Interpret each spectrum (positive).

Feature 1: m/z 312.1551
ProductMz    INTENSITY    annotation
70.066       0.37         C4H8N+
72.081       0.07         C4H10N+
80.050       0.02
98.060       0.02
116.071      0.08         C5H10NO2+
123.092      1.00         C7H11N2+
141.102      0.02
169.134      0.09         C9H17N2O+
183.112      0.01
195.113      0.19         C10H15N2O2+
197.129      0.14         C10H17N2O2+
212.139      0.66         C10H18N3O2+
213.123      0.28         C10H17N2O3+
312.155      0.91         C14H22N3O5+ precursor
Interpretation: Tentative composition C14H22N3O5+. Another ion of the same compound would help confirm this. (p = 0.87). Observed at 195 s.

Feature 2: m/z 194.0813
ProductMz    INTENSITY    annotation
95.050       0.06         C6H7O+
95.086       0.06         C7H11+
108.045      0.42         C6H6NO+
112.076      0.21         C6H10NO+
122.060      0.15         C7H8NO+
123.117      0.19
125.072      0.06
126.055      1.00         C6H8NO2+
136.076      0.17         C8H10NO+
150.055      0.06         C8H8NO2+
150.092      0.38         C9H12NO+
151.148      0.16
178.086      0.64
178.122      0.15
Interpretation: C10H12NO3+; most likely C10H11NO3 as [M+H]+. No structure assigned. (p = 0.84). Observed at 210 s.

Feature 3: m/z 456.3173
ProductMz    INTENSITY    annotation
70.066       0.58         C4H8N+
72.081       0.09         C4H10N+
84.081       0.23         C5H10N+
86.097       0.41         C5H12N+
101.108      0.07         C5H13N2+
129.103      0.24         C6H13N2O+
130.086      0.13         C6H12NO2+
147.113      0.23         C6H15N2O2+
185.165      0.14         C10H21N2O+
209.129      0.02
213.160      0.04
226.155      0.17         C11H20N3O2+
244.166      1.00         C11H22N3O3+
456.318      0.42         C22H42N5O5+ precursor
Interpretation: The ion is C22H42N5O5+. Class: Polypeptides. (p = 1.00). Observed at 216 s.

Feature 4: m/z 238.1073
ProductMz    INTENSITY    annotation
70.066       0.20         C4H8N+
84.045       0.45         C4H6NO+
85.066       0.09         C5H9O+
96.045       0.32         C5H6NO+
98.061       0.10         C5H8NO+
113.072      0.09
121.066      0.18         C8H9O+
126.055      0.49         C6H8NO2+
138.055      1.00         C7H8NO2+
144.066      0.13         C6H10NO3+
168.065      0.13         C8H10NO3+
186.077      0.11         C8H12NO4+
222.114      0.11
223.109      0.10
Interpretation: The ion is C12H16NO4+. (p = 0.94). Observed at 217 s.
Structure candidates, most likely first: 0.40 C#CCCOC1OC(CO)C(O)C(O)C1NC(C)=O as [M+H-2H2O]+ | 0.10 C#CCCCC(=O)NC1C(O)OC(CO)C(O)C1O as [M+H-2H2O]+ | 0.03 CC1=CC(=O)C2(OC2C(=O)CC(C)C)C(=O)N1 as [M+H]+ | 0.47 something else

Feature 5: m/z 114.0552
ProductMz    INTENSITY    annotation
70.066       0.02
72.045       1.00         C3H6NO+
72.081       0.01
82.029       0.18         C4H4NO+
86.061       0.07         C4H8NO+
91.058       0.04
96.017       0.01
96.045       0.03
97.029       0.02
114.055      0.59         C5H8NO2+ precursor
Interpretation: The ion is C5H8NO2+. (p = 0.97). Observed at 221 s.

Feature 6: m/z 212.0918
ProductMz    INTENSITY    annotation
70.066       0.01
97.102       0.01
124.076      0.12         C7H10NO+
134.060      0.12         C8H8NO+
150.055      0.01
152.071      1.00         C8H10NO2+
170.190      0.03
194.081      0.63         C10H12NO3+
212.092      0.19         C10H14NO4+ precursor
Interpretation: C10H14NO4+; most likely C10H13NO4 as [M+H]+. No structure assigned. (p = 0.97). Observed at 224 s.
Structure candidates for C10H13NO4 [M+H]+, most likely first: 0.08 CC(=O)OCc1c(CO)cnc(C)c1O | 0.03 CC(=O)OCc1cnc(C)c(O)c1CO (in silico) | 0.89 something else

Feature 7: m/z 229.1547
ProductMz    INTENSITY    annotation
70.066       0.23         C4H8N+
71.069       0.09
73.029       0.06         C3H5O2+
74.061       0.05         C3H8NO+
84.045       0.03
86.061       1.00         C4H8NO+
98.060       0.03
126.055      0.04
140.071      0.09         C7H10NO2+
142.086      0.06         C7H12NO2+
146.081      0.04
158.081      0.54         C7H12NO3+
159.113      0.04
213.123      0.04
Interpretation: The ion is C11H21N2O3+. (p = 0.94). Observed at 225 s.

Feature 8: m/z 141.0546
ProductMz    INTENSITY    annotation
71.050       0.06         C4H7O+
72.045       0.03
79.055       0.09         C6H7+
81.034       0.07         C5H5O+
82.029       0.03
95.050       0.59         C6H7O+
95.086       0.03
96.089       0.04
97.065       0.18         C6H9O+
99.045       0.02         C5H7O2+
99.056       0.07
113.060      0.23         C6H9O2+
123.044      0.79         C7H7O2+
141.055      1.00         C7H9O3+ precursor
Interpretation: Level 3: related to the [M+H-H2O]+ ion of 3,4-dihydroxyphenylglycol, OCC(O)c1ccc(O)c(O)c1, with -C (-12.0000 Da). Ion formula C7H9O3+. The scaffold is a hypothesis. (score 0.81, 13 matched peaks). Observed at 241 s.

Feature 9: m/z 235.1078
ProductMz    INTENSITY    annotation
118.087      0.10
130.065      0.43         C9H8N+
133.101      0.09         C10H13+
136.075      0.09         C8H10NO+
144.080      0.20         C10H10N+
154.065      0.12         C11H8N+
158.060      0.11         C10H8NO+
172.076      0.69         C11H10NO+
175.087      0.10         C10H11N2O+
191.081      0.08
200.071      0.35         C12H10NO2+
217.097      0.19         C12H13N2O2+
218.081      0.28         C12H12NO3+
235.107      1.00         C12H15N2O3+ precursor
Interpretation: C12H15N2O3+; most likely C12H14N2O3 as [M+H]+. No structure assigned. (p = 0.74). Observed at 257 s.

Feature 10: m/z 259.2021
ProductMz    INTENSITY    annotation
70.066       0.06         C4H8N+
84.045       0.05         C4H6NO+
84.081       1.00         C5H10N+
86.060       0.09         C4H8NO+
114.055      0.17         C5H8NO2+
114.092      0.19         C6H12NO+
121.065      0.14         C8H9O+
121.076      0.05         C7H9N2+
128.071      0.05         C6H10NO2+
130.086      0.53         C6H12NO2+
154.123      0.06         C9H16NO+
196.169      0.15         C12H22NO+
209.056      0.09
259.202      0.38         C13H27N2O3+ precursor
Interpretation: C13H27N2O3+; most likely C13H26N2O3 as [M+H]+. No structure assigned. Class: Carboxylic acids and derivatives. (p = 0.87). Observed at 261 s.
Structure candidates for C13H26N2O3 [M+H]+, most likely first: 0.05 2-amino-6-(heptanoylamino)hexanoic acid, CCCCCCC(=O)NCCCCC(N)C(=O)O (in silico) | 0.05 6-amino-2-(heptanoylamino)hexanoic acid, CCCCCCC(=O)NC(CCCCN)C(=O)O (in silico) | 0.90 something else

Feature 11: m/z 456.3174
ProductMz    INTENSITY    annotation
70.066       0.60         C4H8N+
72.081       0.17         C4H10N+
84.081       0.25         C5H10N+
86.097       0.39         C5H12N+
101.108      0.06         C5H13N2+
116.070      0.08         C5H10NO2+
129.103      0.24         C6H13N2O+
130.086      0.17         C6H12NO2+
147.113      0.27         C6H15N2O2+
185.165      0.14         C10H21N2O+
226.154      0.16
244.166      1.00         C11H22N3O3+
247.111      0.09
456.318      0.48         C22H42N5O5+ precursor
Interpretation: C22H42N5O5+; most likely C22H41N5O5 as [M+H]+. No structure assigned. Class: Polypeptides. (p = 1.00). Observed at 263 s.
Structure candidates for C22H41N5O5 [M+H]+, most likely first: 0.04 CC(C)CC(N)C(=O)NC(C(=O)N1CCCC1C(=O)NC(CCCCN)C(=O)O)C(C)C (in silico) | 0.03 CCC(C)C(NC(=O)C(N)C(C)C)C(=O)N1CCCC1C(=O)NC(CCCCN)C(=O)O (in silico) | 0.03 CC(C)CC(NC(=O)C(N)C(C)C)C(=O)N1CCCC1C(=O)NC(CCCCN)C(=O)O (in silico) | 0.90 something else

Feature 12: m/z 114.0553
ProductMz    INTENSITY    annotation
70.066       0.01
72.045       1.00         C3H6NO+
72.081       0.03
72.938       0.01
73.011       0.02
73.047       0.02
82.029       0.01
86.061       0.08         C4H8NO+
90.948       0.01
91.058       0.08
96.045       0.02
96.081       0.01
97.065       0.01
114.055      0.94         C5H8NO2+ precursor
Interpretation: The ion is C5H8NO2+. Possibly formed in the source. (p = 0.97). Observed at 264 s.

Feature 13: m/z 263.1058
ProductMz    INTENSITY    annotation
70.066       0.35         C4H8N+
81.071       0.07         C6H9+
95.086       0.06         C7H11+
116.071      0.10         C5H10NO2+
125.071      0.56         C6H9N2O+
128.071      0.07         C6H10NO2+
171.077      0.44         C7H11N2O3+
181.097      0.73         C9H13N2O2+
182.081      0.07         C9H12NO3+
199.108      1.00         C9H15N2O3+
200.091      0.05         C9H14NO4+
227.085      0.06         C10H15N2O2S+
245.096      0.23         C10H17N2O3S+
263.104      0.45         C10H19N2O4S+ precursor
Interpretation: C10H19N2O4S+; most likely C10H18N2O4S as [M+H]+. No structure assigned. Class: Carboxylic acids and derivatives. (p = 0.95). Observed at 265 s.
Structure candidates for C10H18N2O4S [M+H]+, most likely first: 0.15 CS(=O)CCC(N)C(=O)N1CCCC1C(=O)O (in silico) | 0.85 something else

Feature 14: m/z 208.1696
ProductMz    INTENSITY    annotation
70.066       0.14         C4H8N+
81.070       0.02         C6H9+
105.070      0.01
107.086      0.05         C8H11+
121.101      0.02         C9H13+
123.117      0.02         C9H15+
133.101      0.02         C10H13+
147.117      0.01
151.112      0.34         C10H15O+
162.091      0.02
163.148      0.02         C12H19+
173.132      0.01
191.143      0.12         C13H19O+
208.170      1.00         C13H22NO+ precursor
Interpretation: C13H22NO+; most likely C13H21NO as [M+H]+. No structure assigned. (p = 0.75). Observed at 284 s.

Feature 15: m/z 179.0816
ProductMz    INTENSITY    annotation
91.055       0.03         C7H7+
105.070      0.04         C8H9+
119.049      0.04         C8H7O+
120.069      0.04         C7H8N2+•
121.076      0.05         C7H9N2+
123.092      0.03         C7H11N2+
133.076      0.10         C8H9N2+
137.060      0.20         C8H9O2+
137.071      0.04         C7H9N2O+
151.050      0.05         C7H7N2O2+
151.086      0.06         C8H11N2O+
161.071      0.29         C9H9N2O+
161.107      0.04
179.082      1.00         C9H11N2O2+ precursor
Interpretation: The ion is C9H11N2O2+. (p = 0.99). Observed at 285 s.

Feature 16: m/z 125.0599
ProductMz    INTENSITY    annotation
79.018       0.03
79.055       1.00         C6H7+
81.070       0.40         C6H9+
82.066       0.05
83.050       0.02
83.061       0.09
84.045       0.02
95.050       0.12         C6H7O+
97.029       0.08         C5H5O2+
97.065       0.28         C6H9O+
105.045      0.02
107.050      0.13         C7H7O+
107.060      0.03
125.060      0.18         C7H9O2+ precursor
Interpretation: C7H9O2+; most likely C7H8O2 as [M+H]+. No structure assigned. (p = 0.74). Observed at 286 s.

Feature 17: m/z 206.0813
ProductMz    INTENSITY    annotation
81.034       0.02
94.029       0.05         C5H4NO+
109.053      0.04
110.061      0.02
112.040      0.02
115.055      0.02
117.058      0.04
118.065      0.02
122.024      0.45         C6H4NO2+
132.081      0.03
146.060      0.03
160.076      0.21         C10H10NO+
188.071      1.00         C11H10NO2+
206.081      0.83         C11H12NO3+ precursor
Interpretation: C11H12NO3+; most likely C11H11NO3 as [M+H]+. No structure assigned. (p = 0.93). Observed at 293 s.
Structure candidates for C11H11NO3 [M+H]+, most likely first: 0.14 C#CCCC(=O)Nc1c(O)cccc1O (in silico) | 0.05 3-[(4-hydroxyanilino)methylidene]oxolan-2-one, O=C1OCCC1=CNc1ccc(O)cc1 | 0.81 something else

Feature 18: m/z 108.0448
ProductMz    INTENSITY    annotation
79.018       0.01
80.050       0.62         C5H6N+
81.034       0.11         C5H5O+
96.045       0.03
108.045      1.00         C6H6NO+ precursor
Interpretation: The ion is C6H6NO+. (p = 0.98). Observed at 297 s.

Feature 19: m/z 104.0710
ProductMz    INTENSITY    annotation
71.050       0.02
74.061       0.01         C3H8NO+
78.998       0.01
86.033       0.05
86.061       0.19         C4H8NO+
87.044       0.06         C4H7O2+
97.008       0.05
104.071      1.00         C4H10NO2+ precursor
Interpretation: C4H10NO2+; most likely C4H9NO2 as [M+H]+. No structure assigned. (p = 0.93). Observed at 299 s.
Structure candidates for C4H9NO2 [M+H]+, most likely first: 0.05 HBA, CC(O)CC(N)=O | 0.04 3-amino-2-hydroxybutanal, CC(N)C(O)C=O | 0.03 gamma-Aminobutyric acid, NCCCC(=O)O | 0.88 something else

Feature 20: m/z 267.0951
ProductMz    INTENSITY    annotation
70.066       0.03
112.037      0.02
136.062      1.00
138.052      0.03
139.056      0.03
163.084      0.02
164.088      0.04
168.083      0.02
180.063      0.20         C7H11NNaO3+
181.067      0.42
206.098      0.03
222.113      0.02
239.100      0.08         C9H16N2NaO4+
240.104      0.69
Interpretation: C10H16N2NaO5+; most likely C10H16N2O5 as [M+Na]+. No structure assigned. Class: Carboxylic acids and derivatives. Another ion of the same compound would help confirm this. (p = 0.91). Observed at 313 s.

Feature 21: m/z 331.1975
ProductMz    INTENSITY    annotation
83.061       0.46         C4H7N2+
84.045       0.33         C4H6NO+
86.097       1.00         C5H12N+
89.071       0.17         C3H9N2O+
101.071      0.16         C4H9N2O+
129.066      0.14         C5H9N2O2+
132.102      0.84         C6H14NO2+
154.098      0.69         C7H12N3O+
155.081      0.47         C7H11N2O2+
172.108      0.13         C7H14N3O2+
182.092      0.39         C8H12N3O2+
183.077      0.21         C8H11N2O3+
200.103      0.40         C8H14N3O3+
313.187      0.54         C14H25N4O4+
Interpretation: C14H27N4O5+; most likely C14H26N4O5 as [M+H]+. No structure assigned. (p = 0.90). Observed at 355 s.
Structure candidates for C14H26N4O5 [M+H]+, most likely first: 0.34 Asn-Val-Val, CC(C)C(NC(=O)C(NC(=O)C(N)CC(N)=O)C(C)C)C(=O)O | 0.04 Gln-Ala-Leu, CC(C)CC(NC(=O)C(C)NC(=O)C(N)CCC(N)=O)C(=O)O | 0.62 something else

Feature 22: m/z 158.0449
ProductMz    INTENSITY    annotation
70.029       0.17         C3H4NO+
83.037       0.02
84.045       0.30         C4H6NO+
86.061       0.04
88.040       0.06         C3H6NO2+
96.045       0.06         C5H6NO+
98.060       0.04
112.040      1.00         C5H6NO2+
112.076      0.03
116.034      0.83         C4H6NO3+
130.065      0.04
140.034      0.13         C6H6NO3+
140.071      0.19
158.045      0.50         C6H8NO4+ precursor
Interpretation: The ion is C6H8NO4+. (p = 0.99). Observed at 372 s.
Structure candidates, most likely first: 0.08 3-hydroxy-2-(2-oxopropanoylamino)propanoic acid, CC(=O)C(=O)NC(CO)C(=O)O as [M+H-H2O]+ | 0.08 2-(ethynylamino)butanedioic acid, C#CNC(CC(=O)O)C(=O)O as [M+H]+ | 0.04 Clavam-2-carboxylate, O=C(O)C1CN2C(=O)CC2O1 as [M+H]+ | 0.80 something else

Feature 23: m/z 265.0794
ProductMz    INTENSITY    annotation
85.040       0.03         C3H5N2O+
107.050      0.12         C7H7O+
113.071      0.05         C5H9N2O+
127.073      0.07
136.076      0.04         C8H10NO+
139.037      0.05         C5H8NaO3+
139.073      0.06         C6H12NaO2+
141.066      0.04         C6H9N2O2+
149.032      0.69         C5H6N2NaO2+
158.997      0.04
177.007      0.09
219.017      0.07
247.109      0.04
265.080      1.00         C10H14N2NaO5+ precursor
Interpretation: C10H14N2NaO5+; most likely C10H14N2O5 as [M+Na]+. No structure assigned. (p = 0.98). Observed at 375 s.
Structure candidates for C10H14N2O5 [M+Na]+, most likely first: 0.13 Thymidine, Cc1cn(C2CC(O)C(CO)O2)c(=O)[nH]c1=O | 0.87 something else

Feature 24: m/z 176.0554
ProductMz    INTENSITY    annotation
70.029       0.17         C3H4NO+
84.045       0.14         C4H6NO+
86.061       0.06         C4H8NO+
88.040       0.10         C3H6NO2+
102.055      0.17         C4H8NO2+
112.040      0.17         C5H6NO2+
116.034      1.00         C4H6NO3+
130.050      0.36         C5H8NO3+
130.065      0.21
147.079      0.08
148.076      0.03
158.045      0.28         C6H8NO4+
158.060      0.12
176.055      0.25         C6H10NO5+ precursor
Interpretation: The ion is C6H10NO5+. Class: Carboxylic acids and derivatives. (p = 1.00). Observed at 378 s.

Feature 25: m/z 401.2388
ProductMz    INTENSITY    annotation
70.066       1.00         C4H8N+
86.097       0.19         C5H12N+
114.055      0.09         C5H8NO2+
115.059      0.04
142.123      0.04         C8H16NO+
155.082      0.04
177.007      0.10
187.108      0.85         C8H15N2O3+
187.144      0.04         C9H19N2O2+
215.140      0.18         C10H19N2O3+
217.119      0.16         C9H17N2O4+
219.018      0.08
245.113      0.06         C10H17N2O5+
331.034      0.05
Interpretation: C18H33N4O6+; most likely C18H32N4O6 as [M+H]+. No structure assigned. Class: Polypeptides. (p = 0.96). Observed at 381 s.
Structure candidates for C18H32N4O6 [M+H]+, most likely first: 0.07 CC(C)CC(N)C(=O)NC(C(=O)N1CCCC1C(=O)NC(C)C(=O)O)C(C)O (in silico) | 0.03 CCC(C)C(N)C(=O)NC(C(=O)N1CCCC1C(=O)NC(C)C(=O)O)C(C)O (in silico) | 0.90 something else

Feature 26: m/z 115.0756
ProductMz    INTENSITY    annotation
70.066       0.03
73.029       0.01
73.065       0.62         C4H9O+
79.055       0.01
83.013       0.01
87.045       0.45         C4H7O2+
88.969       0.02
97.029       0.03
97.065       1.00         C6H9O+
115.076      0.46         C6H11O2+ precursor
Interpretation: C6H11O2+; most likely C6H10O2 as [M+H]+. No structure assigned. (p = 0.97). Observed at 396 s.
Structure candidates for C6H10O2 [M+H]+, most likely first: 0.18 5-Hexanolide, CC1CCCC(=O)O1 | 0.08 3-hexenoic acid, CCC=CCC(=O)O | 0.04 Hexane-2,5-dione, CC(=O)CCC(C)=O | 0.03 4-ethyl-4-methyloxetan-2-one, CCC1(C)CC(=O)O1 | 0.03 Gamma-Caprolactone, CCC1CCC(=O)O1 | 0.64 something else

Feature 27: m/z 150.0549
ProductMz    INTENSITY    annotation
79.055       0.08         C6H7+
82.066       0.41
83.050       0.55         C5H7O+
93.070       0.09
95.050       0.11         C6H7O+
106.066      0.16         C7H8N+
107.050      0.50         C7H7O+
107.086      0.17
107.960      0.10
109.102      0.18
110.060      1.00
124.076      0.14
134.060      0.67
135.080      0.16
Interpretation: The ion is C8H8NO2+. (p = 1.00). Observed at 417 s.

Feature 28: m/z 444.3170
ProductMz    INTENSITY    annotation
70.066       0.42         C4H8N+
72.081       0.19         C4H10N+
84.081       0.23         C5H10N+
86.097       1.00         C5H12N+
129.102      0.31         C6H13N2O+
130.086      0.17         C6H12NO2+
147.076      0.15         C5H11N2O3+
147.113      0.25         C6H15N2O2+
157.134      0.22         C8H17N2O+
185.129      0.13         C9H17N2O2+
187.108      0.12         C8H15N2O3+
244.129      0.08         C10H18N3O4+
260.197      0.15         C12H26N3O3+
444.321      0.50         C21H42N5O5+ precursor
Interpretation: C21H42N5O5+; most likely C21H41N5O5 as [M+H]+. No structure assigned. Class: Polypeptides. (p = 0.96). Observed at 443 s.

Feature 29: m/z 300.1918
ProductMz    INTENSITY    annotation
70.066       1.00         C4H8N+
86.097       0.22         C5H12N+
97.029       0.02
116.071      0.35         C5H10NO2+
120.045      0.04
132.102      0.02         C6H14NO2+
138.055      0.03
141.102      0.28         C7H13N2O+
157.134      0.06
169.097      0.22         C8H13N2O2+
185.128      0.04
187.108      0.06         C8H15N2O3+
229.155      0.57         C11H21N2O3+
300.192      0.13         C14H26N3O4+ precursor
Interpretation: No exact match. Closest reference: diprotin A, CCC(C)C(N)C(=O)N1CCCC1C(=O)NC(C(=O)O)C(C)CC ([M+H]+ 342.2387), shifted by -42.0470 (-C3H6). Ion C14H26N3O4+, neutral C14H25N3O4. The scaffold is a hypothesis. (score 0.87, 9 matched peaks). Observed at 443 s.

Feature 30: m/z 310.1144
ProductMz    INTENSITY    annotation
70.066       0.09         C4H8N+
72.081       0.03
84.045       0.06         C4H6NO+
84.081       0.03
86.097       0.03
110.072      0.03
120.081      0.04
123.044      0.05         C7H7O2+
126.055      0.03
127.073      0.05
136.062      1.00         C5H6N5+
137.066      0.58
165.055      0.11         C9H9O3+
182.081      0.09         C9H12NO3+
Interpretation: C12H16N5O5+; most likely C12H15N5O5 as [M+H]+. No structure assigned. Class: Purine nucleosides. (p = 0.97). Observed at 446 s.
Structure candidates for C12H15N5O5 [M+H]+, most likely first: 0.21 CC(=O)OCC1OC(n2cnc3c(N)ncnc32)C(O)C1O | 0.10 CC(=O)Nc1ncnc2c1ncn2C1OC(CO)C(O)C1O | 0.69 something else

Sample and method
Sample origin: Streptomyces scabies
MS platform: Q Exactive
Extract: methanol
Medium: MYM
Genotype: knockout
Title: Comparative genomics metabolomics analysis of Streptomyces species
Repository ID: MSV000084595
